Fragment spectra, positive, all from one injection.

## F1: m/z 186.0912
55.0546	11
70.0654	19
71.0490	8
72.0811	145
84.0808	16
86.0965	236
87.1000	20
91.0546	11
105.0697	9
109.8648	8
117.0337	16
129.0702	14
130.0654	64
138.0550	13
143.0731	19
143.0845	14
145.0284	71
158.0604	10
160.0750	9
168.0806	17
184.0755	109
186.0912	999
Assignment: The ion is best explained as C12H12NO+. Observed at 173 s.

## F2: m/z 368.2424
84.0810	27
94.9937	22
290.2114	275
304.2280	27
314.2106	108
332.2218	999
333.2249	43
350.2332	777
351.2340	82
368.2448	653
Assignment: Ion C20H34NO5+, likely [M+H]+ of C20H33NO5; structure open. Observed at 187 s.
Structure candidates for C20H33NO5 [M+H]+, most likely first: CC1C(O)C=CC2CC(C(O)CCCCCCC(O)CC(=O)O)C=CN21 (in silico) 0.12; none of these 0.88

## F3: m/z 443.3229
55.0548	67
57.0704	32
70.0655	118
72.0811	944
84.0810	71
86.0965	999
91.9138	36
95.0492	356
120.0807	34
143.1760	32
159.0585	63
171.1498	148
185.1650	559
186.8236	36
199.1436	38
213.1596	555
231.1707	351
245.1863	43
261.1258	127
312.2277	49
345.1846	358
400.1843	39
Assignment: Ion C22H43N4O5+, likely [M+H]+ of C22H42N4O5; structure open. Observed at 191 s.

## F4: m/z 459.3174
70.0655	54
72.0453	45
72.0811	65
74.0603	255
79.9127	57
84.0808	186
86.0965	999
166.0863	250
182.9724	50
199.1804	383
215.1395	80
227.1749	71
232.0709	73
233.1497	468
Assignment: Composition C22H43N4O6+; not identified further. Class: Polypeptides. Observed at 196 s.

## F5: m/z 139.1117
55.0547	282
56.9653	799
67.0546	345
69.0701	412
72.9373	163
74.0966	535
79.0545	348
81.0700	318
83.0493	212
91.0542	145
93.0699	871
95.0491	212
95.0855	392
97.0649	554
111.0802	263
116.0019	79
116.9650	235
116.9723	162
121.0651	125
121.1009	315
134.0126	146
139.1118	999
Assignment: Composition C9H15O+; not identified further. Observed at 199 s.
Structure candidates, most likely first: Trans,cis-2,6-Nonadienal, CCC=CCCC=CC=O as [M+H]+ 0.05; 4-Hydroxynonenal, CCCCCC(O)C=CC=O as [M+H-H2O]+ 0.05; 2-prop-2-enylcyclohexan-1-one, C=CCC1CCCCC1=O as [M+H]+ 0.03; none of these 0.87

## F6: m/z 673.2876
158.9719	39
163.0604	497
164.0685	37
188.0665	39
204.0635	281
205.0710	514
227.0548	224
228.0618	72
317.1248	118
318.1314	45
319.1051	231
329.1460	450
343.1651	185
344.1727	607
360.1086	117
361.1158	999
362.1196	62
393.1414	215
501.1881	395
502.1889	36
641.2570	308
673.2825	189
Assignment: Unknown. Observed at 203 s.

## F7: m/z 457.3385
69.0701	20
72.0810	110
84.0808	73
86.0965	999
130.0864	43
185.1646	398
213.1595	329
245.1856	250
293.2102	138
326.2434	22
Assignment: Ion C23H45N4O5+, likely [M+H]+ of C23H44N4O5; structure open. Observed at 204 s.

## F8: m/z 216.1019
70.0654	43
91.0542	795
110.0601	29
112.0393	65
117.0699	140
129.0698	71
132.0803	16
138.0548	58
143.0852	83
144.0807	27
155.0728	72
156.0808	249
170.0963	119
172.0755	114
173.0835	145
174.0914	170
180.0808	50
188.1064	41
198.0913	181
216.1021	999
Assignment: Composition C13H14NO2+; not identified further. Observed at 209 s.

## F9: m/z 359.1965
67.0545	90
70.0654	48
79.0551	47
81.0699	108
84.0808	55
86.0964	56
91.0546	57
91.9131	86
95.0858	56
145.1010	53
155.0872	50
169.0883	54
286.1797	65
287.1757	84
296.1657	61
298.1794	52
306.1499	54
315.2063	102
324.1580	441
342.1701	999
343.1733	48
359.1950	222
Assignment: Composition C20H27N2O4+; not identified further. Observed at 213 s.

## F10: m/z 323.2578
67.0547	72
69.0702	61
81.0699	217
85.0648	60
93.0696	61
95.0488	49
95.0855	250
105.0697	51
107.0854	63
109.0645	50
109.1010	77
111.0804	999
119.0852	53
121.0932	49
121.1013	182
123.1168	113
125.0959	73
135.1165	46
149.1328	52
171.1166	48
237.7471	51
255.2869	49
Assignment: Composition C20H35O3+; not identified further. Observed at 213 s.

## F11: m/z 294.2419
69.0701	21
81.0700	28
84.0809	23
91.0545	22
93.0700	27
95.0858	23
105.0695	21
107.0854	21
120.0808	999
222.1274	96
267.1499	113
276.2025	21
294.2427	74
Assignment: Best formula C18H31NO2 as [M+H]+; not identified further. Observed at 227 s.

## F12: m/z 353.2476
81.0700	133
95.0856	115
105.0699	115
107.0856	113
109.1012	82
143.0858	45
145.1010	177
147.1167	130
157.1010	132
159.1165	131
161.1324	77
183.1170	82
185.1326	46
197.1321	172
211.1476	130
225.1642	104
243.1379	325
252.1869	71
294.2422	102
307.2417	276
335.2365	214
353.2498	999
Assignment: Unassigned. Observed at 248 s.

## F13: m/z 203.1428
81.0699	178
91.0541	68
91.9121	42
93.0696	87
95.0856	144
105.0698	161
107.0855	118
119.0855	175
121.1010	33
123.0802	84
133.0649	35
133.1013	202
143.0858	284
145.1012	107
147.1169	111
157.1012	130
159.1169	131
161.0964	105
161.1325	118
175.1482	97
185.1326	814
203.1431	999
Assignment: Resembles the [M+H-2H2O]+ spectrum of Dihydrojasmonic Acid (CCCCCC1C(=O)CCC1CC(=O)O, m/z 177.1274); the precursor differs by +C2H2. That gives C14H19O+. Probably C2H2 more (two carbons and a double bond); the site is not known. The link is tentative. Observed at 255 s.

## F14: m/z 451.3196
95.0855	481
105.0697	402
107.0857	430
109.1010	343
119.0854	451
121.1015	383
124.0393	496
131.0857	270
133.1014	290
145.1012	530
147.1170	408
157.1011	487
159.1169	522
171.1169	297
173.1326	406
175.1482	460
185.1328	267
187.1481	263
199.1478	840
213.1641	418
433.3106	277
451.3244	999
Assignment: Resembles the [M+H]+ spectrum of Betulonic acid (C=C(C)C1CCC2(C(=O)O)CCC3(C)C(CCC4C5(C)CCC(=O)C(C)(C)C5CCC43C)C12, m/z 455.3520); the precursor differs by -H4. Formula C30H42O3, [M+H]+. The formula is firmer than the structure. Observed at 267 s.

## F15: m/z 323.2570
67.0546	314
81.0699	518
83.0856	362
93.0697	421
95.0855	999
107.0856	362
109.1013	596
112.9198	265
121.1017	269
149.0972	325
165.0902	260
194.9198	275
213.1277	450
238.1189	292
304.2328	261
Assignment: Composition C20H35O3+; not identified further. Observed at 273 s.

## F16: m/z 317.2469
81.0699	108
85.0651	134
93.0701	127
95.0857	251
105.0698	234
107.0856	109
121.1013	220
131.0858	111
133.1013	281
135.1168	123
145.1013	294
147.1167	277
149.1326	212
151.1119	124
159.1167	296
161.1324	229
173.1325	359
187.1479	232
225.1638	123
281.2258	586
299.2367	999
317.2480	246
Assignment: [M+H]+ of C21H32O2. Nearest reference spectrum pregnenolone, C1(O)CCC2(C)C(=CCC3C2CCC2(C)C(C(C)=O)CCC32)C1; the fit is partial, so an isomer is as likely. Observed at 290 s.

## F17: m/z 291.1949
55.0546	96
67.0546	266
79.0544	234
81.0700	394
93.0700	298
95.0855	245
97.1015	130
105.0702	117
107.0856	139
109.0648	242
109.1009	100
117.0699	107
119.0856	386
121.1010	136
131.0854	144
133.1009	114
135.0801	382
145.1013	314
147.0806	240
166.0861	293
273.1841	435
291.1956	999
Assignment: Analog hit: FA 18:4;O | [M+H-H2O]+ | delta +15.9949 | +O. Ion formula C18H27O3+. Treat the relationship as a lead only. Observed at 293 s.

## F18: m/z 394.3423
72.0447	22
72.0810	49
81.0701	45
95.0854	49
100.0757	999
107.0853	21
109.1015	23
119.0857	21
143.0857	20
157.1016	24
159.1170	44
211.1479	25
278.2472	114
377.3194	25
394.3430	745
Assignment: Ion C23H44N3O2+, likely [M+H]+ of C23H43N3O2; structure open. Observed at 295 s.
Structure candidates for C23H43N3O2 [M+H]+, most likely first: CCCCCC=CCC=CCCCC(=O)NCCCCNCCCNC(C)=O (in silico) 0.15; none of these 0.85

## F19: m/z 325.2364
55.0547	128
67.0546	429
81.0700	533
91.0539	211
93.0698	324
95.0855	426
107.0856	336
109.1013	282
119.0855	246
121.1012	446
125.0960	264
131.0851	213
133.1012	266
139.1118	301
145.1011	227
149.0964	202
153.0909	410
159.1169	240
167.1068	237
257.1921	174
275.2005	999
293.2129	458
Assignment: Composition C19H33O4+; not identified further. Observed at 296 s.

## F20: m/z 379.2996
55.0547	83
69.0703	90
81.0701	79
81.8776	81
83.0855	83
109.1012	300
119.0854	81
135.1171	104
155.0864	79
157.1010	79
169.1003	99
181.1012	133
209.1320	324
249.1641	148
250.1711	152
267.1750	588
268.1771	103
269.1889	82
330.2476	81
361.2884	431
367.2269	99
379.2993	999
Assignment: Tentative composition C27H39O+. Observed at 320 s.

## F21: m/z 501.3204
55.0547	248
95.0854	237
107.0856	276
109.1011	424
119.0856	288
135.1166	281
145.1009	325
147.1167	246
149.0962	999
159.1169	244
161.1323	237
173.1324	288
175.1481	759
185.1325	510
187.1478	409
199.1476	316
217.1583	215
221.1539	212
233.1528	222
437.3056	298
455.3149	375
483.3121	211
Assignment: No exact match. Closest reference: ilexgeninA, CC1CCC2(C(=O)O)CCC3(C)C(=CCC4C5(C)CCC(O)C(C)(C(=O)O)C5CCC43C)C2C1(C)O ([M+H]+ 503.3367), shifted by -2.0157 (-H2). Likely C30H44O6, observed as [M+H]+. The formula is firmer than the structure. Observed at 320 s.

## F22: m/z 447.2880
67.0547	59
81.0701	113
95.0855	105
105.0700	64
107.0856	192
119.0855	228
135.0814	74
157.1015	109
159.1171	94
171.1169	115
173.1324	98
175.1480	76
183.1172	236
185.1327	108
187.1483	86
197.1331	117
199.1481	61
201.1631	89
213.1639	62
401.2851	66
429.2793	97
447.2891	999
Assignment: Tentative composition C30H39O3+. Observed at 323 s.

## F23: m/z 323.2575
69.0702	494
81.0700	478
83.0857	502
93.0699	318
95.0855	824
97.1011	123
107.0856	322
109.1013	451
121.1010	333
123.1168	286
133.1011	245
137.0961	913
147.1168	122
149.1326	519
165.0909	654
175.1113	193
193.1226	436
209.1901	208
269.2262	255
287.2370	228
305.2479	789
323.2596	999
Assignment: Level 3: related to FA 20:3, with +O (+15.9949 Da). Formula C20H34O3, [M+H]+. Treat the relationship as a lead only. Observed at 329 s.

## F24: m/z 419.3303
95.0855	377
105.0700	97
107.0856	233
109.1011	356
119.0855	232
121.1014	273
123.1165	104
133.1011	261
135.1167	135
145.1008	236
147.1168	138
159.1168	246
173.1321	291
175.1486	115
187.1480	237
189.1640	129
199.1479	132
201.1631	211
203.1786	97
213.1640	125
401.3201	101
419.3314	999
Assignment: Tentative composition C30H43O+. Observed at 359 s.

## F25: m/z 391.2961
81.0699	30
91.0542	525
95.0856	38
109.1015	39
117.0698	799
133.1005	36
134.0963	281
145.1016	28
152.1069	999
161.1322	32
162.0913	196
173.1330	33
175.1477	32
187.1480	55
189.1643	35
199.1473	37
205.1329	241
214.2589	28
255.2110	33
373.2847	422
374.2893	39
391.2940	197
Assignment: Ion C23H39N2O3+, likely [M+H]+ of C23H38N2O3; structure open. Observed at 368 s.
Structure candidates for C23H38N2O3 [M+H]+, most likely first: CCCCCCCCCCC(=O)NC(C)C(=O)NC(CO)Cc1ccccc1 (in silico) 0.16; none of these 0.84

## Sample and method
Source: Mus musculus
Acquired on: Q Exactive
Sample: strain: C57BL/6N; material: feces; method: C18 reverse phase, positive mode, Q Exactive; setting: normal light:dark cycle; latitude and longitude as deposited: 40.10 N, 107.25 W; social defeat: SHC; time: day -1; treatment: vehicle (borate-buffered saline)
Title: ONR Primary - Stool
Tags: GNPS, stool, sleep, metabolomics
Accession: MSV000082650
